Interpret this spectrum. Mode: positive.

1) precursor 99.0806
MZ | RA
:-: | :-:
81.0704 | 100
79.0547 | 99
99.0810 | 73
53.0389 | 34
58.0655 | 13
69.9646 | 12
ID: Peaks explained: 81.0704 C6H9+, 53.0389 C4H5+. C6H11O+; most likely C6H10O as [M+H]+. No structure assigned. Confidence 0.99. tR 8.0 min. CE 35.
Chance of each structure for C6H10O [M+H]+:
  Methylpentynol, C#CC(C)(O)CC, p=35%
  5-Hexyn-1-ol, C#CCCCCO, p=6%
  not listed, p=59%

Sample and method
Organism or sample type: Vibrio cholerae
Instrument: Thermo Fusion Orbitrap
Material: bacterial cells
Method: rp pos
Strain: N16961 background
Title: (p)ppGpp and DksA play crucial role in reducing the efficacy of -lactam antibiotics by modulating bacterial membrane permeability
